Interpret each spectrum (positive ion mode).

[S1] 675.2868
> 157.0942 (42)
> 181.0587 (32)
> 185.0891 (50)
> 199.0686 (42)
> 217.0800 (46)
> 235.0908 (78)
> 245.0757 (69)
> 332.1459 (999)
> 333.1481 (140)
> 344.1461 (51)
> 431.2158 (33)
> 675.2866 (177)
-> C27H43N6O14+; most likely C27H42N6O14 as [M+H]+. No structure assigned. Class: Polypeptides. Confidence 0.96. tR 1.1 min.
Annotated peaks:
235.0908 C8H15N2O6+
675.2866 precursor
Structure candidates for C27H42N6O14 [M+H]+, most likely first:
CC(C)C(NC(=O)C(CC(=O)O)NC(=O)C(N)CCC(=O)O)C(=O)N1CCCC1C(=O)NC(CO)C(=O)NC(CCC(=O)O)C(=O)O (in silico), p=11%
CC(C)C(NC(=O)C(CCC(=O)O)NC(=O)C(N)CC(=O)O)C(=O)N1CCCC1C(=O)NC(CO)C(=O)NC(CCC(=O)O)C(=O)O (in silico), p=4%
not listed, p=85%

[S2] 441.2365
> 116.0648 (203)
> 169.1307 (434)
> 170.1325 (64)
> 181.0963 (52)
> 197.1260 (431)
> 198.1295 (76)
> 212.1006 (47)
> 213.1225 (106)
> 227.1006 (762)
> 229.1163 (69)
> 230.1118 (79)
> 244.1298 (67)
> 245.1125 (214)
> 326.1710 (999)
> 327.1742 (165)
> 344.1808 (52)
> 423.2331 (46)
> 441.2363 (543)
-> C20H33N4O7+; most likely C20H32N4O7 as [M+H]+. No structure assigned. Confidence 0.94. tR 1.0 min.
Annotated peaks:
181.0963 C9H13N2O2+
213.1225 C10H17N2O3+
227.1006 C10H15N2O4+
229.1163 C10H17N2O4+
230.1118 C9H16N3O4+
245.1125 C10H17N2O5+
326.1710 C15H24N3O5+
344.1808 C15H26N3O6+ (loss of C5H7NO)
441.2363 precursor
Structure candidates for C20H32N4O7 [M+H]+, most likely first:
CC(C)C(NC(=O)C1CCCN1)C(=O)NC(CCC(=O)O)C(=O)N1CCCC1C(=O)O (in silico), p=14%
not listed, p=86%

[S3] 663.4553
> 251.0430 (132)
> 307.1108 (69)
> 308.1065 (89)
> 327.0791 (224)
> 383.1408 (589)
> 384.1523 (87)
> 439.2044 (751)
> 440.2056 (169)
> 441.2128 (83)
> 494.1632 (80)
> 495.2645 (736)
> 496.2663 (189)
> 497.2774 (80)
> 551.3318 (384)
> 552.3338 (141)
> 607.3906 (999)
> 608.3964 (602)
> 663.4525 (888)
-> Tentative: Tris(2,4-di-tert-butylphenyl)phosphate (C42H63O4P, [M+H]+), CC(C)(C)c1ccc(OP(=O)(Oc2ccc(C(C)(C)C)cc2C(C)(C)C)Oc2ccc(C(C)(C)C)cc2C(C)(C)C)c(C(C)(C)C)c1, or a close isomer. Belongs to Organic acids and derivatives / Organic phosphoric acids and derivatives. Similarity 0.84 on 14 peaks. tR 9.5 min.
Annotated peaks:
383.1408 C22H24O4P+
439.2044 C26H32O4P+
495.2645 C30H40O4P+
497.2774 C30H42O4P+
607.3906 C38H56O4P+ (loss of C4H8)
608.3964 C38H57O4P+•
663.4525 precursor

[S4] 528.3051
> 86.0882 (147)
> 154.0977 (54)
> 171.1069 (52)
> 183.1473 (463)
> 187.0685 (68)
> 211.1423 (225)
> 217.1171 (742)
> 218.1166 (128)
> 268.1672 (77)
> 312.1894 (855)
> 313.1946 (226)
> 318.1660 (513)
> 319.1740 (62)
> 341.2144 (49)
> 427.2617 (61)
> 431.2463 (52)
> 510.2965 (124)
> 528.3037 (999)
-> C24H42N5O8+; most likely C24H41N5O8 as [M+H]+. No structure assigned. Class: Polypeptides. Confidence 0.94. tR 1.8 min.
Annotated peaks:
154.0977 C7H12N3O+
217.1171 C9H17N2O4+
218.1166 C13H16NO2+
312.1894 C15H26N3O4+
318.1660 C13H24N3O6+
341.2144 C15H33O8+
431.2463 C19H35N4O7+ (loss of C5H7NO)
528.3037 precursor
Structure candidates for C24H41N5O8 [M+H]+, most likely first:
CCC(C)C(NC(=O)C1CCCN1)C(=O)NC(C(=O)N1CCCC1C(=O)NC(C(=O)O)C(C)O)C(C)O (in silico), p=8%
CC(C)CC(NC(=O)C1CCCN1)C(=O)NC(C(=O)N1CCCC1C(=O)NC(C(=O)O)C(C)O)C(C)O (in silico), p=5%
not listed, p=87%

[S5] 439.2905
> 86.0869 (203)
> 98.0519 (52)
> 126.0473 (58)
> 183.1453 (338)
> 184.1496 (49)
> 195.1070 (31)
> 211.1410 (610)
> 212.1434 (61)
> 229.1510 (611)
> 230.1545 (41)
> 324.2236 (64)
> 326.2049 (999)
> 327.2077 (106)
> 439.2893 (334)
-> C22H39N4O5+; most likely C22H38N4O5 as [M+H]+. No structure assigned. Class: Polypeptides. Confidence 0.97. tR 2.6 min.
Annotated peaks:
211.1410 C6H19N4O4+
326.2049 C16H28N3O4+
439.2893 precursor
Structure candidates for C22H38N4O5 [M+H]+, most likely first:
CC(C)CC(N)C(=O)N1CCCC1C(=O)N1CCCC1C(=O)NC(CC(C)C)C(=O)O, p=9%
CCC(C)C(N)C(=O)N1CCCC1C(=O)N1CCCC1C(=O)NC(CC(C)C)C(=O)O (in silico), p=7%
CCC(C)C(NC(=O)C1CCCN1C(=O)C1CCCN1C(=O)C(N)CC(C)C)C(=O)O (in silico), p=4%
CCC(C)C(N)C(=O)N1CCCC1C(=O)N1CCCC1C(=O)NC(C(=O)O)C(C)CC (in silico), p=4%
not listed, p=76%

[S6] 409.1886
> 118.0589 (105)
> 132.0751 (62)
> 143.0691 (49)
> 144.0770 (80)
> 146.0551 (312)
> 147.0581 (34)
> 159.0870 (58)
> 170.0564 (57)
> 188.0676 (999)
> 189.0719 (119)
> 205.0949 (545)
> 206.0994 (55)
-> The ion is C22H25N4O4+. Class: Indoles and derivatives. Confidence 0.99. tR 0.9 min.
Annotated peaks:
132.0751 C4H10N3O2+
143.0691 C7H11O3+
144.0770 C5H10N3O2+
146.0551 C4H8N3O3+
159.0870 C5H11N4O2+
170.0564 C6H8N3O3+
188.0676 C9H8N4O+•

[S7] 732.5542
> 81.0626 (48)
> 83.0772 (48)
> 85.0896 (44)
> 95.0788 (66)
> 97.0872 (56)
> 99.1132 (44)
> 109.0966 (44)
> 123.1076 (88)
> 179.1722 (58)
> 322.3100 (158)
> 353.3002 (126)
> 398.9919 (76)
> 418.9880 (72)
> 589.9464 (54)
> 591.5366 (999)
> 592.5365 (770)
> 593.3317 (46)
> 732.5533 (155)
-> PE 35:1, C40H78NO8P, [M+H]+; phosphatidylethanolamine by its class-specific fragments. Sum composition; the individual chains are not resolved. tR 9.3 min.
Annotated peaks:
322.3100 C21H40NO+
591.5366 C38H71O4+
592.5365 C34H75NO4P+
732.5533 precursor

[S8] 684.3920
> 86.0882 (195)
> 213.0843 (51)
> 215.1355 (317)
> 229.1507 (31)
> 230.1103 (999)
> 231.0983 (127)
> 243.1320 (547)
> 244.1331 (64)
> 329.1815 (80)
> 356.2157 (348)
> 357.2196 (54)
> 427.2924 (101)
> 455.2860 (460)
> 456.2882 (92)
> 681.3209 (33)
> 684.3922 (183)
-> C31H54N7O10+; most likely C31H53N7O10 as [M+H]+. No structure assigned. Class: Carboxylic acids and derivatives. Confidence 0.91. tR 2.5 min.

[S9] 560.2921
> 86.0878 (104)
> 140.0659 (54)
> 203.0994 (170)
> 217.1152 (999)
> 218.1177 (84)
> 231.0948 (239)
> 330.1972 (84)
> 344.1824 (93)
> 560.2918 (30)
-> C24H42N5O10+; most likely C24H41N5O10 as [M+H]+. No structure assigned. Class: Polypeptides. Confidence 0.98. tR 2.3 min.
Annotated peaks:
231.0948 C7H13N5O4+•
330.1972 C10H28N5O7+
344.1824 C15H26N3O6+
560.2918 precursor
Structure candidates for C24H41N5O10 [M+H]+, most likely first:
CCC(C)C(NC(=O)C(CCC(=O)O)NC(=O)C(N)C(C)O)C(=O)N1CCCC1C(=O)NC(C(=O)O)C(C)O (in silico), p=12%
CC(C)CC(NC(=O)C(CCC(=O)O)NC(=O)C(N)C(C)O)C(=O)N1CCCC1C(=O)NC(C(=O)O)C(C)O (in silico), p=7%
not listed, p=81%

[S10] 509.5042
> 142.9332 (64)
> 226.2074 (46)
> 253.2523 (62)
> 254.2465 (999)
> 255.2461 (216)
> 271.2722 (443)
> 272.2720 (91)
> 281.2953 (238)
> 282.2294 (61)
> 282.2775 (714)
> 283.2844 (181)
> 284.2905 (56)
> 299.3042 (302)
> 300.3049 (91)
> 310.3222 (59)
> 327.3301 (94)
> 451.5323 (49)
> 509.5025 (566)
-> C32H65N2O2+; most likely C32H64N2O2 as [M+H]+. No structure assigned. Class: Fatty Acyls. Confidence 0.91. tR 9.3 min.
Annotated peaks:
253.2523 C17H33O+
254.2465 C16H32NO+
271.2722 C16H35N2O+
281.2953 C18H37N2+
282.2775 C18H36NO+
299.3042 C18H39N2O+
509.5025 precursor
Structure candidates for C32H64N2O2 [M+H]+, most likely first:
N-[2-(tetradecanoylamino)ethyl]hexadecanamide, CCCCCCCCCCCCCCCC(=O)NCCNC(=O)CCCCCCCCCCCCC, p=50%
not listed, p=50%

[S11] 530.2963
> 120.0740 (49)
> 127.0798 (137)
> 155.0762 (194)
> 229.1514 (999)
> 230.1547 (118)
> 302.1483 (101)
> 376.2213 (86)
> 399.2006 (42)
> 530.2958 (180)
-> C27H40N5O6+; most likely C27H39N5O6 as [M+H]+. No structure assigned. Confidence 0.99. tR 2.7 min.
Annotated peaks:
302.1483 C16H20N3O3+
376.2213 C20H30N3O4+
399.2006 C21H27N4O4+
530.2958 precursor
Structure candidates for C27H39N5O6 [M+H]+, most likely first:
CCC(C)C(NC(=O)C1CCCN1C(=O)C(Cc1ccccc1)NC(=O)C1CCCN1C(=O)CN)C(=O)O, p=45%
CC(C)CC(NC(=O)C1CCCN1C(=O)C(Cc1ccccc1)NC(=O)C1CCCN1C(=O)CN)C(=O)O, p=14%
not listed, p=41%

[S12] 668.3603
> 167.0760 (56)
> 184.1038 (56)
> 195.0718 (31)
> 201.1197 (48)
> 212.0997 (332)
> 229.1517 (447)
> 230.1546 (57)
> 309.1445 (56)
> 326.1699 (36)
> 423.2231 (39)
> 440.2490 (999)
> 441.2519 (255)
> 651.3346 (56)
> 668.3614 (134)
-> C30H50N7O10+; most likely C30H49N7O10 as [M+H]+. No structure assigned. Class: Peptidomimetics. Confidence 0.98. tR 2.6 min.
Annotated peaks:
651.3346 C30H47N6O10+ (loss of NH3)
668.3614 precursor

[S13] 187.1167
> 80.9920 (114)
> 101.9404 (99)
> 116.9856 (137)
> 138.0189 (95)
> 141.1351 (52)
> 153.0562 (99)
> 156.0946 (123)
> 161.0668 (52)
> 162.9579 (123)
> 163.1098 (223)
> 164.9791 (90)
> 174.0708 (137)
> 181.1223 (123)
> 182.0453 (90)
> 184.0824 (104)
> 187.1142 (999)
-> No confident match or formula. tR 3.3 min.

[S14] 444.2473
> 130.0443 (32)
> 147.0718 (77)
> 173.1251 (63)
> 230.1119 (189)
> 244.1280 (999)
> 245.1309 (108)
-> C19H34N5O7+; most likely C19H33N5O7 as [M+H]+. No structure assigned. Confidence 0.98. tR 0.9 min.
Annotated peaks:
230.1119 C9H16N3O4+
244.1280 C10H18N3O4+
Structure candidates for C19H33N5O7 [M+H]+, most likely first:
CCC(C)C(NC(=O)C(N)CO)C(=O)N1CCCC1C(=O)NC(CCC(N)=O)C(=O)O (in silico), p=13%
CC(C)CC(NC(=O)C(N)CO)C(=O)N1CCCC1C(=O)NC(CCC(N)=O)C(=O)O (in silico), p=6%
not listed, p=81%

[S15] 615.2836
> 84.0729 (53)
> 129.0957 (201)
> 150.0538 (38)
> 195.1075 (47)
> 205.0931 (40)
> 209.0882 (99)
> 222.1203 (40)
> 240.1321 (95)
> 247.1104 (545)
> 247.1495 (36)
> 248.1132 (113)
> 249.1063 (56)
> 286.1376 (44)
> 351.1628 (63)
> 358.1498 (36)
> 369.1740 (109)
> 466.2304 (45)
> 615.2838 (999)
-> C26H43N6O9S+; most likely C26H42N6O9S as [M+H]+. No structure assigned. Class: Polypeptides. Confidence 0.92. tR 1.5 min.
Annotated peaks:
150.0538 C8H8NO2+
195.1075 C5H15N4O4+
205.0931 C6H13N4O4+
209.0882 C5H13N4O5+
615.2838 precursor
Structure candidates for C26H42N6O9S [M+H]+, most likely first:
CSCCC(NC(=O)C1CCCN1C(=O)C(CCC(=O)O)NC(=O)C(CCCCN)NC(=O)C1CCC(=O)N1)C(=O)O (in silico), p=23%
not listed, p=77%

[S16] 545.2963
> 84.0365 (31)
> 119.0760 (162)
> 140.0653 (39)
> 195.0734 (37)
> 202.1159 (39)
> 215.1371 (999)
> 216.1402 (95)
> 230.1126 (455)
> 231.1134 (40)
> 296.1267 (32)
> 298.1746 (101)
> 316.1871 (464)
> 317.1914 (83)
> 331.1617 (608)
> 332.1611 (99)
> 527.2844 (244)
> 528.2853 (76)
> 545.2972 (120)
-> C23H41N6O9+; most likely C23H40N6O9 as [M+H]+. No structure assigned. Class: Carboxylic acids and derivatives. Confidence 0.98. tR 1.0 min.
Annotated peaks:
230.1126 C9H16N3O4+
298.1746 C14H24N3O4+
527.2844 C23H39N6O8+ (loss of H2O)
545.2972 precursor
Structure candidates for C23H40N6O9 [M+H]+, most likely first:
CC(C)C(NC(=O)C1CCCN1C(=O)C(NC(=O)C(CCC(N)=O)NC(=O)C(N)C(C)O)C(C)O)C(=O)O (in silico), p=22%
not listed, p=78%

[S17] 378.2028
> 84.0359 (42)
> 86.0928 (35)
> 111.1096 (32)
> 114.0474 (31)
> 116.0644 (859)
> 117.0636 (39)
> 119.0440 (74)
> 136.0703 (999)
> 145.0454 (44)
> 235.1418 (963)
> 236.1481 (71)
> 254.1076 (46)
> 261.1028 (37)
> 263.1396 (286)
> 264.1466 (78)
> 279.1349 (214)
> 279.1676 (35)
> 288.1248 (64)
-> C19H28N3O5+; most likely C19H27N3O5 as [M+H]+. No structure assigned. Class: Carboxylic acids and derivatives. Confidence 0.96. tR 1.4 min.
Annotated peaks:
119.0440 C3H7N2O3+
136.0703 C3H10N3O3+
235.1418 C13H19N2O2+
263.1396 C14H19N2O3+
279.1349 C14H19N2O4+ (loss of C5H9NO)
Structure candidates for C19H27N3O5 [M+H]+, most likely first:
Tyr-Val-Pro, CC(C)C(NC(=O)C(N)Cc1ccc(O)cc1)C(=O)N1CCCC1C(=O)O, p=14%
Val-Tyr-Pro, CC(C)C(N)C(=O)NC(Cc1ccc(O)cc1)C(=O)N1CCCC1C(=O)O, p=7%
not listed, p=79%

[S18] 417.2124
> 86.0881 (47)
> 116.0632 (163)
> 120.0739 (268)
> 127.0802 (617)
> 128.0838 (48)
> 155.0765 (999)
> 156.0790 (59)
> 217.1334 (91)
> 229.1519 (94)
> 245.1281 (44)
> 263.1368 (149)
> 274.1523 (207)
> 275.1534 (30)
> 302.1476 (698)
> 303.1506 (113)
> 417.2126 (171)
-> C21H29N4O5+; most likely C21H28N4O5 as [M+H]+. No structure assigned. Class: Polypeptides. Confidence 0.98. tR 2.5 min.
Annotated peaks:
217.1334 C13H17N2O+
245.1281 C14H17N2O2+
263.1368 C14H19N2O3+
274.1523 C15H20N3O2+
302.1476 C16H20N3O3+
417.2126 precursor
Structure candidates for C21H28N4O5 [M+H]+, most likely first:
NCC(=O)N1CCCC1C(=O)NC(Cc1ccccc1)C(=O)N1CCCC1C(=O)O (in silico), p=15%
not listed, p=85%

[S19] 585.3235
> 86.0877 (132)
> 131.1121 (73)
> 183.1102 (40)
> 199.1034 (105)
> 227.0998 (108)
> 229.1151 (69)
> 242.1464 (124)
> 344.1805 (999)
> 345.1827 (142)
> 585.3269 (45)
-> C26H45N6O9+; most likely C26H44N6O9 as [M+H]+. No structure assigned. Confidence 0.97. tR 2.4 min.
Annotated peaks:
199.1034 C4H15N4O5+
229.1151 C5H17N4O6+
242.1464 C6H20N5O5+
344.1805 C15H26N3O6+
585.3269 precursor

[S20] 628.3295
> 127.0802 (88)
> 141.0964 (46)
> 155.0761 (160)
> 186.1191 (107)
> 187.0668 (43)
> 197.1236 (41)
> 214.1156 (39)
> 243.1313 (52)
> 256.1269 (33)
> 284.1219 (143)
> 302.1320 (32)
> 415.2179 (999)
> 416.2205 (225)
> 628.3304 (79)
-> C27H46N7O10+; most likely C27H45N7O10 as [M+H]+. No structure assigned. Confidence 0.98. tR 2.4 min.
Annotated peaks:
197.1236 C5H17N4O4+
415.2179 C18H31N4O7+
628.3304 precursor
Structure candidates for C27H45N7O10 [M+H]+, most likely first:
CCC(C)C(NC(=O)C(CCC(=O)O)NC(=O)CNC(=O)C1CCCN1C(=O)C(NC(=O)C(N)CC(N)=O)C(C)C)C(=O)O (in silico), p=8%
CC(C)CC(NC(=O)C(CCC(=O)O)NC(=O)CNC(=O)C1CCCN1C(=O)C(NC(=O)C(N)CC(N)=O)C(C)C)C(=O)O (in silico), p=3%
not listed, p=89%

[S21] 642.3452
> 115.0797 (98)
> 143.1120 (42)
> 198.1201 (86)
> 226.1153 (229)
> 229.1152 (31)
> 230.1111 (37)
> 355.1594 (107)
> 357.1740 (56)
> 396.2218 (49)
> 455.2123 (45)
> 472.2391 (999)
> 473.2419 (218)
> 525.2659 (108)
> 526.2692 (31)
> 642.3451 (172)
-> C28H48N7O10+; most likely C28H47N7O10 as [M+H]+. No structure assigned. Confidence 0.97. tR 2.4 min.
Annotated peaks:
455.2123 C20H31N4O8+
642.3451 precursor

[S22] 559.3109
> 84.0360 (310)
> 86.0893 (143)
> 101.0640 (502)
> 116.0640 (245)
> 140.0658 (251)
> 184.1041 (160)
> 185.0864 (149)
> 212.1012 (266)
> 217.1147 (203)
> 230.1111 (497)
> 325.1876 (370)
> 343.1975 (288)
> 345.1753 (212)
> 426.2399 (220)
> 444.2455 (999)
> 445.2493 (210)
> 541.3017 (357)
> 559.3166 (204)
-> No annotation. tR 1.0 min.

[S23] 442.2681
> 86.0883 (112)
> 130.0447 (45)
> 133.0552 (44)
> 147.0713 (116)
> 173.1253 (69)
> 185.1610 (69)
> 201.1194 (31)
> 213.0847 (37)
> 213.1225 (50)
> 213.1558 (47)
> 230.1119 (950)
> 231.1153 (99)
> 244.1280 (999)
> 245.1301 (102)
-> C20H36N5O6+; most likely C20H35N5O6 as [M+H]+. No structure assigned. Confidence 0.96. tR 0.8 min.
Annotated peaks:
213.1225 C10H17N2O3+
230.1119 C9H16N3O4+
244.1280 C10H18N3O4+
Structure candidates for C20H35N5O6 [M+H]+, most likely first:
CCC(C)C(N)C(=O)NC(C(=O)N1CCCC1C(=O)NC(CC(N)=O)C(=O)O)C(C)C (in silico), p=8%
CC(C)CC(N)C(=O)NC(C(=O)N1CCCC1C(=O)NC(CC(N)=O)C(=O)O)C(C)C (in silico), p=4%
not listed, p=88%

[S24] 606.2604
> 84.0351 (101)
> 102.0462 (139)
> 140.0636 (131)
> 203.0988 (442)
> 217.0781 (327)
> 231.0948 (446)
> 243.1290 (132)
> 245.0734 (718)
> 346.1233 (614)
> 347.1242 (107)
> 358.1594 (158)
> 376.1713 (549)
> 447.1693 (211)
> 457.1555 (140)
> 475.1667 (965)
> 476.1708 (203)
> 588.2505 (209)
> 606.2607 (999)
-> C24H40N5O13+; most likely C24H39N5O13 as [M+H]+. No structure assigned. Confidence 0.98. tR 1.9 min.
Annotated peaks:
102.0462 C8H6+•
231.0948 C7H13N5O4+•
243.1290 C6H19N4O6+
346.1233 C13H20N3O8+
358.1594 C15H24N3O7+
376.1713 C15H26N3O8+
447.1693 C17H27N4O10+
457.1555 C18H25N4O10+
588.2505 C24H38N5O12+ (loss of H2O)
606.2607 precursor

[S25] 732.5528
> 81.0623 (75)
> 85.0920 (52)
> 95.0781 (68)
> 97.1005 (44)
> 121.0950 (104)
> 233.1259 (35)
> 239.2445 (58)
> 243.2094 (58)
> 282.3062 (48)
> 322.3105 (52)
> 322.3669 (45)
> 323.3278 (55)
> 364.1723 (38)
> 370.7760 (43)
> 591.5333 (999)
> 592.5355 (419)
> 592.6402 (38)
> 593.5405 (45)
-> Level 3: PE 35:1 | C40H78NO8P | [M+H]+. tR 8.8 min.
Annotated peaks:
97.1005 C7H13+
243.2094 C18H27+
322.3105 C21H40NO+
323.3278 C22H43O+
591.5333 C38H71O4+

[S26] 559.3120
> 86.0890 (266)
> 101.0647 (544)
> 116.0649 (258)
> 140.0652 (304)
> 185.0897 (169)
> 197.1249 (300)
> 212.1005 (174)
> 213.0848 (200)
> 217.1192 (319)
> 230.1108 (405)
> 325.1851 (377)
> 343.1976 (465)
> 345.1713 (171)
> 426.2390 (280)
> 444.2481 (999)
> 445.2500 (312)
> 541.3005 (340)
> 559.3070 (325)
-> No annotation. tR 1.0 min.

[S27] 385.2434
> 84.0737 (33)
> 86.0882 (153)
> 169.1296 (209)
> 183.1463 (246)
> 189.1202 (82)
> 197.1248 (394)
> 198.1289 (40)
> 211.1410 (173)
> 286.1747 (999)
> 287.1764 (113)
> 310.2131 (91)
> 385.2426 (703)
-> C18H33N4O5+; most likely C18H32N4O5 as [M+H]+. No structure assigned. Class: Polypeptides. Confidence 0.98. tR 2.1 min.
Annotated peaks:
197.1248 C5H17N4O4+
211.1410 C6H19N4O4+
286.1747 C13H24N3O4+ (loss of C5H9NO)
385.2426 precursor
Structure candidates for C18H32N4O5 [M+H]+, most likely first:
CC(C)CC(NC(=O)C1CCCN1C(=O)C(N)C(C)C)C(=O)NCC(=O)O (in silico), p=7%
CCC(C)C(NC(=O)C1CCCN1C(=O)C(N)C(C)C)C(=O)NCC(=O)O (in silico), p=4%
not listed, p=89%

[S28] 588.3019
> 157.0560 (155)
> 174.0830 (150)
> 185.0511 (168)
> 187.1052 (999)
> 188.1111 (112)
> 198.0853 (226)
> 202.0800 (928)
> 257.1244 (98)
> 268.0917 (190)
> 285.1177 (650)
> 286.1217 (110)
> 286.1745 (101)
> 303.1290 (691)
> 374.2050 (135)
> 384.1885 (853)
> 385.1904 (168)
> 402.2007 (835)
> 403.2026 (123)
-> C24H42N7O10+; most likely C24H41N7O10 as [M+H]+. No structure assigned. Class: Carboxylic acids and derivatives. Confidence 0.94. tR 0.8 min.
Annotated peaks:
402.2007 C21H28N3O5+

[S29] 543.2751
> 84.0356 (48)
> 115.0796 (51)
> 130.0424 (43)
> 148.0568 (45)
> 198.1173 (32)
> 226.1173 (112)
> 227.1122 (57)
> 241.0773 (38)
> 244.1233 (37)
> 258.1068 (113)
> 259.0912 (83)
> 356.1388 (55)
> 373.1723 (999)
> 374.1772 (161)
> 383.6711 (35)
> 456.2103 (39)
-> C23H39N6O9+; most likely C23H38N6O9 as [M+H]+. No structure assigned. Confidence 0.92. tR 2.0 min.
Annotated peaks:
226.1173 C10H16N3O3+
258.1068 C10H16N3O5+
356.1388 C10H22N5O9+

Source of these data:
Species named by the depositors: Homo sapiens
Instrument: maXis
Study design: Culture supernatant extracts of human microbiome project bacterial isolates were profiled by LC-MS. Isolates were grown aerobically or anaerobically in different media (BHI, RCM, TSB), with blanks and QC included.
Material: culture supernatant
Setting: aerobic
Extract: SPE, 100% methanol elution
Method: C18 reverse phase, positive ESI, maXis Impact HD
Strain: Enterococcus faecalis HH22
Medium: tryptic soy broth
Project: HMP cultures full set
